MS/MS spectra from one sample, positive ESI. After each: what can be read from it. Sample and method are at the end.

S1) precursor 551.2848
55.0550, 338 C4H7+; 83.0497, 991 C5H7O+; 143.0854, 569 C11H11+; 145.1011, 685 C11H13+; 155.0854, 539 C12H11+; 157.1011, 412 C12H13+; 173.0960, 558 C12H13O+; 185.1323, 470 C14H17+
213.1272, 847 C15H17O+; 231.1377, 999 C15H19O2+
Interpretation: Ion formula C29H43O10+; adduct and structure open. CE 27.5.

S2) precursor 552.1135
148.0392, 999 C8H6NO2+; 194.0449, 415 C9H8NO4+; 212.0550, 339 C9H10NO5+; 221.0593, 302 C15H9O2+; 223.0751, 305 C15H11O2+; 249.0546, 281 C16H9O3+; 251.0702, 229 C16H11O3+; 277.0497, 230 C17H9O4+
295.0597, 495 C17H11O5+; 321.0388, 281
Interpretation: Best ion formula, uncertain: C27H22NO12+. CE 27.5.

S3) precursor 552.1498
135.0441, 271 C8H7O2+; 145.0283, 161 C9H5O2+; 163.0388, 999 C9H7O3+; 176.0704, 202 C10H10NO2+; 326.1020, 412 C18H16NO5+; 344.1120, 157; 354.0968, 251 C19H16NO6+; 372.1076, 236 C19H18NO7+
390.1176, 359 C19H20NO8+; 534.1398, 143 C28H24NO10+ (H2O lost)
Interpretation: Ion formula C28H26NO11+; adduct and structure open. CE 27.5.

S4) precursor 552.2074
89.0391, 70 C7H5+; 103.0545, 100 C8H7+; 106.0654, 520; 117.0338, 152 C8H5O+; 131.0484, 88 C9H7O+; 145.0282, 341 C9H5O2+; 149.0597, 74 C9H9O2+; 163.0756, 68 C10H11O2+
177.0545, 999 C10H9O3+; 520.2075, 114
Interpretation: Ion formula C26H34NO12+; adduct and structure open. CE 27.5.

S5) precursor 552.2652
69.0343, 97 C4H5O+; 79.0548, 86 C6H7+; 81.0705, 999 C6H9+; 85.0289, 208 C4H5O2+; 87.0082, 82 C3H3O3+; 95.0860, 188 C7H11+; 97.0288, 133 C5H5O2+; 105.0185, 151 C3H5O4+
127.0391, 172 C6H7O3+; 137.1324, 235 C10H17+
Interpretation: Likely formula C24H38O13 ([M+NH4]+, ion C24H42NO13+). Likely class: Fatty Acyls. CE 27.5.

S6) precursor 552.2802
91.0548, 87 C7H7+; 105.0702, 57 C8H9+; 119.0493, 176 C8H7O+; 133.1012, 619 C10H13+; 147.0440, 999 C9H7O2+; 165.0548, 57 C9H9O3+; 173.1324, 146 C13H17+; 191.1429, 129 C13H19O+
291.0849, 34; 309.0971, 48 C15H17O7+
Interpretation: Likely formula C28H38O10 ([M+NH4]+, ion C28H42NO10+). CE 27.5.

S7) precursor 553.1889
163.0372, 33 C7H8NaO3+; 245.0630, 54 C8H14NaO7+; 279.0840, 32 C12H16NaO6+; 287.1243, 26; 305.1360, 39 C15H22NaO5+; 366.0909, 32; 383.0945, 89 C15H20NaO10+; 427.0841, 27 C16H20NaO12+
509.1985, 234 C23H34NaO11+ (CO2 lost); 553.1885, 999 C24H34NaO13+ (precursor)
Interpretation: Likely formula C24H34O13 ([M+Na]+, ion C24H34NaO13+). CE 27.5.

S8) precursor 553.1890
103.0548, 34 C8H7+; 131.0491, 111 C9H7O+; 163.0751, 66 C10H11O2+; 245.0637, 28 C8H14NaO7+; 287.1255, 20 C15H20NaO4+; 289.0529, 65 C9H14NaO9+; 305.1365, 19 C15H22NaO5+; 467.1894, 35 C21H32NaO10+ (C3H2O3 lost)
509.1992, 170 C23H34NaO11+ (CO2 lost); 553.1887, 999 C24H34NaO13+ (precursor)
Interpretation: Likely formula C24H34O13 ([M+Na]+, ion C24H34NaO13+). CE 27.5.

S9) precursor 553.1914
55.0187, 155 C3H3O+; 68.9979, 243 C3HO2+; 85.0290, 172 C4H5O2+; 125.0599, 316 C7H9O2+; 137.0597, 577 C8H9O2+; 151.0390, 999 C8H7O3+; 179.0702, 191 C10H11O3+; 193.0495, 810 C10H9O4+
293.0811, 150 C18H13O4+; 313.1062, 243
Interpretation: Likely formula C26H32O13 ([M+H]+, ion C26H33O13+). CE 27.5.
Chance of each structure for C26H32O13 [M+H]+: COc1cc(C2OCC3(O)C(c4ccc(OC5OC(CO)C(O)C(O)C5O)c(OC)c4)OCC23O)ccc1O 10%; COc1cc(C(=O)C2(O)COC(c3ccc(O)c(OC)c3)C2COC2OC(CO)C(O)C(O)C2O)ccc1O (in silico) 5%; COc1cc(C(=O)C2(O)COC(c3ccc(OC4OC(CO)C(O)C(O)C4O)c(OC)c3)C2CO)ccc1O (in silico) 4%; none of these 81%

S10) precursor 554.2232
131.0490, 264 C9H7O+; 137.0598, 535 C8H9O2+; 149.0598, 288 C9H9O2+; 161.0596, 424 C10H9O2+; 215.0703, 674 C13H11O3+; 233.0805, 999 C13H13O4+; 265.0862, 356 C17H13O3+; 297.1128, 628 C18H17O4+
325.1065, 813; 357.1334, 580 C20H21O6+
Interpretation: Likely formula C26H32O12 ([M+NH4]+, ion C26H36NO12+). CE 27.5.

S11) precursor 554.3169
69.0706, 462 C5H9+; 81.0705, 306 C6H9+; 85.0290, 515 C4H5O2+; 95.0861, 325 C7H11+; 97.1016, 407 C7H13+; 127.0391, 415 C6H7O3+; 217.1952, 315 C16H25+; 235.2054, 669 C16H27O+
253.2161, 999 C16H29O2+; 271.2270, 755 C16H31O3+
Interpretation: Likely formula C25H44O12 ([M+NH4]+, ion C25H48NO12+). CE 27.5.

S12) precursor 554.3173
69.0707, 490 C5H9+; 81.0705, 440 C6H9+; 83.0861, 335 C6H11+; 85.0289, 558 C4H5O2+; 127.0390, 502 C6H7O3+; 217.1954, 340 C16H25+; 235.2054, 619 C16H27O+; 253.2160, 999 C16H29O2+
271.2267, 893 C16H31O3+; 299.0547, 449
Interpretation: Likely formula C25H44O12 ([M+NH4]+, ion C25H48NO12+). CE 27.5.
